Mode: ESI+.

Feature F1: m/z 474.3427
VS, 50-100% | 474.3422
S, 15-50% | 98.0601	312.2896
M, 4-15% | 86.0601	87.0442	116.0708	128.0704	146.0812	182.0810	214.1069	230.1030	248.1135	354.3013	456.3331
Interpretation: Ion formula probably C25H48NO7+. Estimated probability 0.56. Retention 5.3 min.
Annotated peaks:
474.3422 = C25H48NO7+ precursor
456.3331 = C25H46NO6+ (H2O lost)
354.3013 = C21H40NO3+
312.2896 = C19H38NO2+
248.1135 = C10H18NO6+
230.1030 = C10H16NO5+
214.1069 = C10H16NO4+
182.0810 = C9H12NO3+
146.0812 = C6H12NO3+
128.0704 = C6H10NO2+
116.0708 = C5H10NO2+
98.0601 = C5H8NO+
87.0442 = C4H7O2+
86.0601 = C4H8NO+

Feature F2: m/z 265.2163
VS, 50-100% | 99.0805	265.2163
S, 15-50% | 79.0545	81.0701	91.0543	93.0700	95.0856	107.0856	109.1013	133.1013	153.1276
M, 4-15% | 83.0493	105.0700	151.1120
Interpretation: Ion formula C17H29O2+; adduct and structure open. Estimated probability 1.00. Retention 5.3 min.
Annotated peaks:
265.2163 = C17H29O2+ precursor
153.1276 = C10H17O+
151.1120 = C10H15O+
133.1013 = C10H13+
109.1013 = C8H13+
107.0856 = C8H11+
105.0700 = C8H9+
99.0805 = C6H11O+
95.0856 = C7H11+
93.0700 = C7H9+
91.0543 = C7H7+
83.0493 = C5H7O+
81.0701 = C6H9+
79.0545 = C6H7+

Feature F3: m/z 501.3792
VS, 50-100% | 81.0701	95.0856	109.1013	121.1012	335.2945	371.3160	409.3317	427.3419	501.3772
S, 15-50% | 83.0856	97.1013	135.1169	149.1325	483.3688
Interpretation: Formula C28H52O7 ([M+H]+), rings plus double bonds: 3. No structure assigned. Retention 5.4 min.
Annotated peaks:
501.3772 = C28H53O7+ precursor
483.3688 = C28H51O6+ (H2O lost)
427.3419 = C25H47O5+ (C3H6O2 lost)
409.3317 = C25H45O4+ (C3H8O3 lost)
371.3160 = C22H43O4+
335.2945 = C22H39O2+
149.1325 = C11H17+
135.1169 = C10H15+
109.1013 = C8H13+
97.1013 = C7H13+
95.0856 = C7H11+
83.0856 = C6H11+
81.0701 = C6H9+

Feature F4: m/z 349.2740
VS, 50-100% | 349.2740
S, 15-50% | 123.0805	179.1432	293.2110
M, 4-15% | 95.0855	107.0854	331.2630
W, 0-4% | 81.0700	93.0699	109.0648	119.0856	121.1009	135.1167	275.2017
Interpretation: Ion formula C22H37O3+; adduct and structure open. Estimated probability 0.99. Retention 5.4 min.
Annotated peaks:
349.2740 = C22H37O3+ precursor
331.2630 = C22H35O2+ (H2O lost)
293.2110 = C18H29O3+ (C4H8 lost)
275.2017 = C18H27O2+ (C4H10O lost)
179.1432 = C12H19O+
135.1167 = C10H15+
123.0805 = C8H11O+
119.0856 = C9H11+
109.0648 = C7H9O+
107.0854 = C8H11+
95.0855 = C7H11+
93.0699 = C7H9+
81.0700 = C6H9+

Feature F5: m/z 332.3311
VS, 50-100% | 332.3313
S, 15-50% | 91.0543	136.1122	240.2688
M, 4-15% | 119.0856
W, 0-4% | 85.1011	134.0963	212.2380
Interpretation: Ion formula C23H42N+; adduct and structure open. Class: Benzene and substituted derivatives. Estimated probability 1.00. Retention 5.5 min.
Annotated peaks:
332.3313 = C23H42N+ precursor
240.2688 = C16H34N+ (C7H8 lost)
136.1122 = C9H14N+
119.0856 = C9H11+
91.0543 = C7H7+
85.1011 = C6H13+

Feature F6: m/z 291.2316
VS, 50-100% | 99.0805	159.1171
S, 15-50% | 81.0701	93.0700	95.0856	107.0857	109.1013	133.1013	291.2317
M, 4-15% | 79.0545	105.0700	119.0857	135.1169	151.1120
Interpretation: Ion formula C19H31O2+; adduct and structure open. Estimated probability 1.00. Retention 5.5 min.
Annotated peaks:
291.2317 = C19H31O2+ precursor
159.1171 = C12H15+
151.1120 = C10H15O+
135.1169 = C10H15+
133.1013 = C10H13+
119.0857 = C9H11+
109.1013 = C8H13+
107.0857 = C8H11+
105.0700 = C8H9+
99.0805 = C6H11O+
95.0856 = C7H11+
93.0700 = C7H9+
81.0701 = C6H9+
79.0545 = C6H7+
Ranked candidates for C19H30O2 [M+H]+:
androst-5-en-3beta,17beta-diol, CC12CCC(O)CC1=CCC1C2CCC2(C)C(O)CCC12: 15%
not listed: 85%

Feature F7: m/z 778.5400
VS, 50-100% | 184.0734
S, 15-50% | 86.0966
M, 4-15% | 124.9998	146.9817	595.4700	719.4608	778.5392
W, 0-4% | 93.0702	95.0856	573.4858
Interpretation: Ion formula C42H78NNaO8P+; adduct and structure open. Class: Glycerophospholipids. Estimated probability 0.97. Retention 5.5 min.
Annotated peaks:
778.5392 = C42H78NNaO8P+ precursor
719.4608 = C39H69NaO8P+ (C3H9N lost)
146.9817 = C2H5NaO4P+
86.0966 = C5H12N+

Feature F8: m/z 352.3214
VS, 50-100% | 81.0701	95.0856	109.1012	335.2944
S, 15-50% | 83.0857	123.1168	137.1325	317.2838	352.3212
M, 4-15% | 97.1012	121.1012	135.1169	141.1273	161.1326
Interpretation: Ion formula C22H42NO2+; adduct and structure open. Estimated probability 1.00. Retention 5.6 min.
Annotated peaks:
352.3212 = C22H42NO2+ precursor
335.2944 = C22H39O2+ (NH3 lost)
317.2838 = C22H37O+ (H2O + NH3 lost)
161.1326 = C12H17+
141.1273 = C9H17O+
137.1325 = C10H17+
135.1169 = C10H15+
123.1168 = C9H15+
109.1012 = C8H13+
97.1012 = C7H13+
95.0856 = C7H11+
83.0857 = C6H11+
81.0701 = C6H9+

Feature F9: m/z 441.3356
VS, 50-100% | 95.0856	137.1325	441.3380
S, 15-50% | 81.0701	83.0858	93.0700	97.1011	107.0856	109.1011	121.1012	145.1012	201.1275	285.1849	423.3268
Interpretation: Ion formula C29H45O3+; adduct and structure open. This ion alone may not settle the call. Estimated probability 0.91. Retention 5.6 min.
Annotated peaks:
441.3380 = C29H45O3+ precursor
423.3268 = C29H43O2+ (H2O lost)
285.1849 = C19H25O2+
201.1275 = C14H17O+
145.1012 = C11H13+
137.1325 = C10H17+
109.1011 = C8H13+
107.0856 = C8H11+
97.1011 = C7H13+
95.0856 = C7H11+
93.0700 = C7H9+
83.0858 = C6H11+
81.0701 = C6H9+

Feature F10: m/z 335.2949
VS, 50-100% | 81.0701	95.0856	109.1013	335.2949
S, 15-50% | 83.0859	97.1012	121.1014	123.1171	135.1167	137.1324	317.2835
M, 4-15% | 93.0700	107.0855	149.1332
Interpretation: Ion formula C22H39O2+; adduct and structure open. Estimated probability 1.00. Retention 5.6 min.
Annotated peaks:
335.2949 = C22H39O2+ precursor
317.2835 = C22H37O+ (H2O lost)
149.1332 = C11H17+
137.1324 = C10H17+
135.1167 = C10H15+
123.1171 = C9H15+
109.1013 = C8H13+
107.0855 = C8H11+
97.1012 = C7H13+
95.0856 = C7H11+
93.0700 = C7H9+
83.0859 = C6H11+
81.0701 = C6H9+

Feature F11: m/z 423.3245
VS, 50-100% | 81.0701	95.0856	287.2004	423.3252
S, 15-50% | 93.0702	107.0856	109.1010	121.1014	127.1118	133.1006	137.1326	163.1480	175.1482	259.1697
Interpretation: Ion formula probably C29H43O2+. Estimated probability 0.78. Retention 5.6 min.
Annotated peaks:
423.3252 = C29H43O2+ precursor
287.2004 = C19H27O2+
259.1697 = C17H23O2+
175.1482 = C13H19+
163.1480 = C12H19+
137.1326 = C10H17+
133.1006 = C10H13+
127.1118 = C8H15O+
109.1010 = C8H13+
107.0856 = C8H11+
95.0856 = C7H11+
93.0702 = C7H9+
81.0701 = C6H9+

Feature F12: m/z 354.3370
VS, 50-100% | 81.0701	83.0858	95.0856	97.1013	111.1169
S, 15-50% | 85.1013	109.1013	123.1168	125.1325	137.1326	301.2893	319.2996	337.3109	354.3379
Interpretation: Ion formula C22H44NO2+; adduct and structure open. Estimated probability 0.96. Retention 5.7 min.
Annotated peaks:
354.3379 = C22H44NO2+ precursor
337.3109 = C22H41O2+ (NH3 lost)
319.2996 = C22H39O+ (H2O + NH3 lost)
301.2893 = C22H37+ (2 H2O + NH3 lost)
137.1326 = C10H17+
125.1325 = C9H17+
123.1168 = C9H15+
111.1169 = C8H15+
109.1013 = C8H13+
97.1013 = C7H13+
95.0856 = C7H11+
85.1013 = C6H13+
83.0858 = C6H11+
81.0701 = C6H9+

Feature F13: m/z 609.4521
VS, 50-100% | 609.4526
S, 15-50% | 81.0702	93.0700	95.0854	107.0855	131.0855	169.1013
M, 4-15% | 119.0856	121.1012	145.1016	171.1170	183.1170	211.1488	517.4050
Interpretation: Ion formula C39H61O5+; adduct and structure open. Estimated probability 0.95. Retention 5.7 min.
Annotated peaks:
609.4526 = C39H61O5+ precursor
517.4050 = C36H53O2+ (C3H8O3 lost)
211.1488 = C16H19+
183.1170 = C14H15+
171.1170 = C13H15+
169.1013 = C13H13+
145.1016 = C11H13+
131.0855 = C10H11+
119.0856 = C9H11+
107.0855 = C8H11+
95.0854 = C7H11+
93.0700 = C7H9+
81.0702 = C6H9+

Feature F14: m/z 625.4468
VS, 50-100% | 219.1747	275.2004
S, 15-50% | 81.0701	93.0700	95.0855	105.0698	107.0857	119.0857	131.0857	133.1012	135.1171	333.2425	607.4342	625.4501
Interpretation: Ion formula probably C39H61O6+. Estimated probability 0.79. Retention 5.7 min.
Annotated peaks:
625.4501 = C39H61O6+ precursor
607.4342 = C39H59O5+ (H2O lost)
333.2425 = C21H33O3+
275.2004 = C18H27O2+
219.1747 = C15H23O+
135.1171 = C10H15+
133.1012 = C10H13+
131.0857 = C10H11+
119.0857 = C9H11+
107.0857 = C8H11+
105.0698 = C8H9+
95.0855 = C7H11+
93.0700 = C7H9+
81.0701 = C6H9+

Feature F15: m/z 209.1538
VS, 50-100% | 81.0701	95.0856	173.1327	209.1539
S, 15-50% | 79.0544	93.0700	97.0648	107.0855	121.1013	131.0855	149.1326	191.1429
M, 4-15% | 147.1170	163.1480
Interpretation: Ion formula C13H21O2+; adduct and structure open. Estimated probability 1.00. Retention 5.8 min.
Annotated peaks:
209.1539 = C13H21O2+ precursor
191.1429 = C13H19O+ (H2O lost)
173.1327 = C13H17+ (2 H2O lost)
163.1480 = C12H19+ (CH2O2 lost)
149.1326 = C11H17+ (C2H4O2 lost)
147.1170 = C11H15+ (C2H6O2 lost)
131.0855 = C10H11+ (C3H10O2 lost)
107.0855 = C8H11+
97.0648 = C6H9O+
95.0856 = C7H11+
93.0700 = C7H9+
81.0701 = C6H9+
79.0544 = C6H7+

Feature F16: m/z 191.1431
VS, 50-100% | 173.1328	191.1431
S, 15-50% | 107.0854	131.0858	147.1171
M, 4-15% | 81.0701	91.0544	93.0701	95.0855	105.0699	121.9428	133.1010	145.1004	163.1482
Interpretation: Ion formula C13H19O+; adduct and structure open. Estimated probability 1.00. May be an in-source fragment of F15. Retention 5.8 min.
Annotated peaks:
191.1431 = C13H19O+ precursor
173.1328 = C13H17+ (H2O lost)
163.1482 = C12H19+ (CO lost)
147.1171 = C11H15+ (C2H4O lost)
145.1004 = C11H13+ (C2H6O lost)
133.1010 = C10H13+ (C3H6O lost)
131.0858 = C10H11+ (C3H8O lost)
107.0854 = C8H11+ (C5H8O lost)
105.0699 = C8H9+ (C5H10O lost)
95.0855 = C7H11+ (C6H8O lost)
93.0701 = C7H9+ (C6H10O lost)
91.0544 = C7H7+
81.0701 = C6H9+

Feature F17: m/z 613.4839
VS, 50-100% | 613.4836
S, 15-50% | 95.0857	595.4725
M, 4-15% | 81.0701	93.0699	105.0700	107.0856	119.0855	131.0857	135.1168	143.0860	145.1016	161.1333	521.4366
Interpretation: Ion formula C39H65O5+; adduct and structure open. Estimated probability 0.93. Retention 5.8 min.
Annotated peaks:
613.4836 = C39H65O5+ precursor
595.4725 = C39H63O4+ (H2O lost)
521.4366 = C36H57O2+ (C3H8O3 lost)
161.1333 = C12H17+
145.1016 = C11H13+
143.0860 = C11H11+
135.1168 = C10H15+
131.0857 = C10H11+
119.0855 = C9H11+
107.0856 = C8H11+
105.0700 = C8H9+
95.0857 = C7H11+
93.0699 = C7H9+
81.0701 = C6H9+

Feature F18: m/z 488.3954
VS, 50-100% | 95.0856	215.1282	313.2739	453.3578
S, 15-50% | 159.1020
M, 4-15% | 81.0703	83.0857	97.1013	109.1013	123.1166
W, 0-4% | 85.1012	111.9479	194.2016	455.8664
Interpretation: Ion formula C27H54NO6+; adduct and structure open. Class: Glycerolipids. Estimated probability 0.99. Retention 5.9 min.
Annotated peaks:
453.3578 = C27H49O5+ (H2O + NH3 lost)
313.2739 = C19H37O3+
215.1282 = C11H19O4+
159.1020 = C8H15O3+
123.1166 = C9H15+
109.1013 = C8H13+
97.1013 = C7H13+
95.0856 = C7H11+
83.0857 = C6H11+
81.0703 = C6H9+

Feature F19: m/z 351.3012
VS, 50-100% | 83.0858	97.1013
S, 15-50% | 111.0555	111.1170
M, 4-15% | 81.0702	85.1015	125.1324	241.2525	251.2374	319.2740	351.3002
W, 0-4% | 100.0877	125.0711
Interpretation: Ion formula probably C21H39N2O2+. Estimated probability 0.73. Retention 5.9 min.
Annotated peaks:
351.3002 = C21H39N2O2+ precursor
319.2740 = C20H35N2O+ (CH4O lost)
251.2374 = C17H31O+
241.2525 = C16H33O+
125.1324 = C9H17+
111.1170 = C8H15+
111.0555 = C5H7N2O+
97.1013 = C7H13+
85.1015 = C6H13+
83.0858 = C6H11+
81.0702 = C6H9+

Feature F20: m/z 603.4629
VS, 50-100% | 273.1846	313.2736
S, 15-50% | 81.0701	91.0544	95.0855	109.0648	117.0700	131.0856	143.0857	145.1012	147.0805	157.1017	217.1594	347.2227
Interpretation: Ion formula C37H63O6+; adduct and structure open. Estimated probability 0.94. Retention 5.9 min.
Annotated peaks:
347.2227 = C21H31O4+
313.2736 = C19H37O3+
273.1846 = C18H25O2+
217.1594 = C15H21O+
157.1017 = C12H13+
147.0805 = C10H11O+
145.1012 = C11H13+
143.0857 = C11H11+
131.0856 = C10H11+
117.0700 = C9H9+
109.0648 = C7H9O+
95.0855 = C7H11+
91.0544 = C7H7+
81.0701 = C6H9+

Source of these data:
Sample origin: Cucumis melo
Acquired on: Q Exactive
Preparation in this study: Melon root extracts analysed by LC-MS/MS on a Q Exactive; root sections start, middle and end sampled 5 days after bacterization.
Study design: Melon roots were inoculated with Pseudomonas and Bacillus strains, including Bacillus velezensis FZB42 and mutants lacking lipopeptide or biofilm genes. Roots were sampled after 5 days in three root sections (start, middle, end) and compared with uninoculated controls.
Material: root, start section
Time: 5 days
Data set: bacterized roots
Tags: Bacterized melon roots
